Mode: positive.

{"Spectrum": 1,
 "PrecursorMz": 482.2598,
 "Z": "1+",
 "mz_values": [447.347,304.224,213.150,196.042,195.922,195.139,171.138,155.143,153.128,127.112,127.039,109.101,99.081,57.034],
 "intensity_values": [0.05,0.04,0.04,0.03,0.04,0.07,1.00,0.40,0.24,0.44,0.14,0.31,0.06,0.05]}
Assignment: Likely formula C21H36O11 ([M+NH4]+, ion C21H40NO11+). Observed at 401 s. Collision energy 30.
Assigned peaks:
57.034 C3H5O+
99.081 C6H11O+
109.101 C8H13+
127.039 C6H7O3+
127.112 C8H15O+
153.128 C10H17O+
155.143 C10H19O+
171.138 C10H19O2+
195.139 C12H19O2+

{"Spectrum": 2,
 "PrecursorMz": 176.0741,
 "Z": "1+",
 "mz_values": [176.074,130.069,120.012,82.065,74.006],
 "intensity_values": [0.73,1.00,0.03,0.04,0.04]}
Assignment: Composition C7H14NO2S+; not identified further. Class: Carboxylic acids and derivatives. Observed at 400 s. Collision energy 30.
Possible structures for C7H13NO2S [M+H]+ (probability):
CSNC(CC1CC1)C(=O)O (in silico): 14%
CSNC1CC(C)(C)OC1=O (in silico): 4%
none of these: 82%
Assigned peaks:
82.065 C5H8N+ (C2H6O2S lost)
130.069 C6H12NS+ (CH2O2 lost)
176.074 precursor

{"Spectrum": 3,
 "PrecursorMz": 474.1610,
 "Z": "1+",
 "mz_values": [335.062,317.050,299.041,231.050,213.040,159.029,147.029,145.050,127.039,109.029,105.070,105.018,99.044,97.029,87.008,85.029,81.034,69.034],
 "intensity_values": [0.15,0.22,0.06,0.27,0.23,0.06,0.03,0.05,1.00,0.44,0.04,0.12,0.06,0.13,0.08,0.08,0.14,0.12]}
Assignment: Composition C20H28NO12+; not identified further. Observed at 422 s. Collision energy 30.
Assigned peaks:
69.034 C4H5O+
81.034 C5H5O+
85.029 C4H5O2+
87.008 C3H3O3+
97.029 C5H5O2+
99.044 C5H7O2+
105.018 C3H5O4+
109.029 C6H5O2+
127.039 C6H7O3+
145.050 C6H9O4+
159.029 C6H7O5+
213.040 C9H9O6+
231.050 C9H11O7+
317.050 C12H13O10+ (C8H15NO2 lost)
335.062 C12H15O11+ (C8H13NO lost)

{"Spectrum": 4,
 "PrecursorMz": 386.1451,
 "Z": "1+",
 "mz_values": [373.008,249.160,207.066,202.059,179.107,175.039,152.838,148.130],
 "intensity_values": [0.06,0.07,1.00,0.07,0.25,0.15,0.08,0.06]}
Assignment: Composition C17H24NO9+; not identified further. Observed at 399 s. Collision energy 30.
Assigned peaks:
175.039 C10H7O3+
179.107 C11H15O2+
207.066 C11H11O4+ (C6H13NO5 lost)

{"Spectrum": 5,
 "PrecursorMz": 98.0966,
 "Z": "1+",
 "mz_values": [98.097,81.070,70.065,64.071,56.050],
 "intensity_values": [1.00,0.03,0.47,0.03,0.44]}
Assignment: Composition C6H12N+; not identified further. Observed at 418 s. Collision energy 30.
Assigned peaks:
56.050 C3H6N+ (C3H6 lost)
70.065 C4H8N+ (C2H4 lost)
81.070 C6H9+ (NH3 lost)
98.097 precursor

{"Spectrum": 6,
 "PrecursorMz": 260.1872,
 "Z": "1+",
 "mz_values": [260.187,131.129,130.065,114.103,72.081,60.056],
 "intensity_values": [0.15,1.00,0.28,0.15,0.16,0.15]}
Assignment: Likely formula C14H21N5 ([M+H]+, ion C14H22N5+). Observed at 412 s. Collision energy 30.
Possible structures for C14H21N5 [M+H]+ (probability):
N=C(N)NCCCCNCc1c[nH]c2ccccc12: 46%
N=C(NCCCCN)NCc1c[nH]c2ccccc12: 8%
N=C(N)N(CCCCN)Cc1c[nH]c2ccccc12 (in silico): 3%
none of these: 43%
Assigned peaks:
72.081 C4H10N+ (C10H12N4 lost)
114.103 C5H12N3+ (C9H10N2 lost)
130.065 C9H8N+ (C5H14N4 lost)
131.129 C5H15N4+ (C9H7N lost)
260.187 precursor

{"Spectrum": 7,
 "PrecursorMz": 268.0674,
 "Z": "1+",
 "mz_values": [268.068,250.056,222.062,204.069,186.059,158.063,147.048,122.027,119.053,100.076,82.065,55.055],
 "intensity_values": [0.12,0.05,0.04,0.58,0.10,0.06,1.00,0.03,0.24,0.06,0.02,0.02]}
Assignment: Likely formula C9H17NO4S2 ([M+H]+, ion C9H18NO4S2+). Class: Carboxylic acids and derivatives. Observed at 418 s. Collision energy 30.
Assigned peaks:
100.076 C5H10NO+ (C4H8O3S2 lost)
119.053 C5H11OS+ (C4H7NO3S lost)
147.048 C6H11O2S+ (C3H7NO2S lost)
158.063 C7H12NOS+ (C2H6O3S lost)
186.059 C8H12NO2S+ (CH6O2S lost)
204.069 C8H14NO3S+ (CH4OS lost)
222.062 C8H16NO2S2+ (CH2O2 lost)
250.056 C9H16NO3S2+ (H2O lost)
268.068 precursor

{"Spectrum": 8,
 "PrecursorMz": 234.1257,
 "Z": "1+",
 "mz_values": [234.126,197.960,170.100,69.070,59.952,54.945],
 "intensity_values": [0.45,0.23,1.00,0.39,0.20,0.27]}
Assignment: Not annotated. Observed at 415 s. Collision energy 30.

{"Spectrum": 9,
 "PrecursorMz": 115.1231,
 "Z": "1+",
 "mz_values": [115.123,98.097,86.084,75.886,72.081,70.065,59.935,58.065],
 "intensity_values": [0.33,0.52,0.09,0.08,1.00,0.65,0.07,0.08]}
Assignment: Composition C6H15N2+; not identified further. Observed at 429 s. Collision energy 30.
Assigned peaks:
58.065 C3H8N+ (C3H7N lost)
70.065 C4H8N+ (C2H7N lost)
72.081 C4H10N+ (C2H5N lost)
98.097 C6H12N+ (NH3 lost)
115.123 precursor

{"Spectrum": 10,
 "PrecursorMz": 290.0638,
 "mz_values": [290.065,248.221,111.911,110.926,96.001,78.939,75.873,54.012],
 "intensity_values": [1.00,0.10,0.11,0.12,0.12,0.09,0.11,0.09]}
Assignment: Unassigned. Observed at 426 s. Collision energy 30.

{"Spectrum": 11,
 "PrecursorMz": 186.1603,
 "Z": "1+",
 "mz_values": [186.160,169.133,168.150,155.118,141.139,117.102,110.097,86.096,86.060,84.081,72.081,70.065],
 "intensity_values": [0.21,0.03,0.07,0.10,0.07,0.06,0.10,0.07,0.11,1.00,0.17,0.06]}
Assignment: Composition C9H20N3O+; not identified further. Class: Carboxylic acids and derivatives. Observed at 427 s. Collision energy 30.
Assigned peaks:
70.065 C4H8N+ (C5H12N2O lost)
72.081 C4H10N+ (C5H10N2O lost)
84.081 C5H10N+ (C4H10N2O lost)
86.060 C4H8NO+ (C5H12N2 lost)
86.096 C5H12N+ (C4H8N2O lost)
110.097 C7H12N+ (C2H8N2O lost)
117.102 C5H13N2O+ (C4H7N lost)
141.139 C8H17N2+ (CH3NO lost)
155.118 C8H15N2O+ (CH5N lost)
168.150 C9H18N3+ (H2O lost)
186.160 precursor

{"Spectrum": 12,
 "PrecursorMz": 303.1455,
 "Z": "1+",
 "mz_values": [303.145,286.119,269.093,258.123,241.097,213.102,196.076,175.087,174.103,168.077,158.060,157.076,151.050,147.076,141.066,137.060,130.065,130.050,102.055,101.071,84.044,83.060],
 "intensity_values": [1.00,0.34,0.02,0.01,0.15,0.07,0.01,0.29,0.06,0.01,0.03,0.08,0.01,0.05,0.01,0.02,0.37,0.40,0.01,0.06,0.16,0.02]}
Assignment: Composition C15H19N4O3+; not identified further. Class: Carboxylic acids and derivatives. Observed at 399 s. Collision energy 30.
Assigned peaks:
83.060 C4H7N2+
84.044 C4H6NO+
101.071 C4H9N2O+
130.050 C5H8NO3+ (C10H11N3 lost)
130.065 C9H8N+ (C6H11N3O3 lost)
137.060 C8H9O2+ (C7H10N4O lost)
147.076 C5H11N2O3+ (C10H8N2 lost)
157.076 C10H9N2+ (C5H10N2O3 lost)
158.060 C10H8NO+ (C5H11N3O2 lost)
174.103 C10H12N3+ (C5H7NO3 lost)
175.087 C10H11N2O+ (C5H8N2O2 lost)
213.102 C13H13N2O+ (C2H6N2O2 lost)
241.097 C14H13N2O2+ (CH6N2O lost)
286.119 C15H16N3O3+ (NH3 lost)
303.145 precursor

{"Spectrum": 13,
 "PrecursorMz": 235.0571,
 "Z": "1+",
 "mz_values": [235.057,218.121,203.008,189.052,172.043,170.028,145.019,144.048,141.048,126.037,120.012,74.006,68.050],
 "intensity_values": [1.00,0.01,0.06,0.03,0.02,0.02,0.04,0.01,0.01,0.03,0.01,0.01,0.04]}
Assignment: C8H15N2O2S2+ fits the precursor and fragments; [M+H]+ of C8H14N2O2S2. Structure not assigned. Observed at 424 s. Collision energy 30.
Assigned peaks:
68.050 C4H6N+ (C4H9NO2S2 lost)
74.006 C2H4NS+ (C6H11NO2S lost)
120.012 C3H6NO2S+ (C5H9NS lost)
126.037 C6H8NS+ (C2H7NO2S lost)
141.048 C6H9N2S+ (C2H6O2S lost)
144.048 C6H10NOS+ (C2H5NOS lost)
170.028 C7H8NO2S+ (CH7NS lost)
172.043 C7H10NO2S+ (CH5NS lost)
189.052 C7H13N2S2+ (CH2O2 lost)
203.008 C7H9NO2S2+•
235.057 precursor

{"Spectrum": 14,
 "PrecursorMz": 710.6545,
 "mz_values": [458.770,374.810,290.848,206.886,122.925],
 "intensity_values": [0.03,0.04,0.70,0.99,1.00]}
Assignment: Unknown. Observed at 411 s. Collision energy 30.

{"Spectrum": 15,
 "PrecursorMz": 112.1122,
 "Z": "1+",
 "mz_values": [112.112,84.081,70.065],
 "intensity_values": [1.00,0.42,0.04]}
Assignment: Composition C7H14N+; not identified further. Possibly formed in the source. Observed at 403 s. Collision energy 30.
Assigned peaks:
70.065 C4H8N+ (C3H6 lost)
84.081 C5H10N+ (C2H4 lost)
112.112 precursor

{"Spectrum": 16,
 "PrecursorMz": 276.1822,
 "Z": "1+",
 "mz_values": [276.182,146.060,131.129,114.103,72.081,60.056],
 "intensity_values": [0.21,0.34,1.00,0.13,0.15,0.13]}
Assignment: Likely formula C14H21N5O ([M+H]+, ion C14H22N5O+). Observed at 425 s. Collision energy 30.
Assigned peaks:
72.081 C4H10N+
114.103 C5H12N3+ (C9H10N2O lost)
131.129 C5H15N4+ (C9H7NO lost)
146.060 C9H8NO+ (C5H14N4 lost)
276.182 precursor

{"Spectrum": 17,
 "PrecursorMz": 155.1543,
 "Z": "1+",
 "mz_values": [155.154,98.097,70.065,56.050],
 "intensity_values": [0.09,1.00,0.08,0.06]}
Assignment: Likely formula C9H18N2 ([M+H]+, ion C9H19N2+). Observed at 417 s. Collision energy 30.
Possible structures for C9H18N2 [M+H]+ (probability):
N,N'-bis(prop-2-enyl)propane-1,3-diamine, C=CCNCCCNCC=C: 25%
none of these: 75%
Assigned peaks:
56.050 C3H6N+ (C6H13N lost)
70.065 C4H8N+ (C5H11N lost)
98.097 C6H12N+ (C3H7N lost)
155.154 precursor

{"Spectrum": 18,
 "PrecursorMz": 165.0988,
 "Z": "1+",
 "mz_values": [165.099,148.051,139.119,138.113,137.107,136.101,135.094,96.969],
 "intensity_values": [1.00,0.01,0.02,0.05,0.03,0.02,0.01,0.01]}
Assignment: No confident match or formula. Observed at 419 s. Collision energy 30.

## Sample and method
Source: Arabidopsis thaliana
Acquired on: Thermo Q Exactive HF hybrid Orbitrap
Material: plant tissue
Method: HILIC amide, positive mode
Dataset: Arabidopsis Nit1 knockout metabolomics
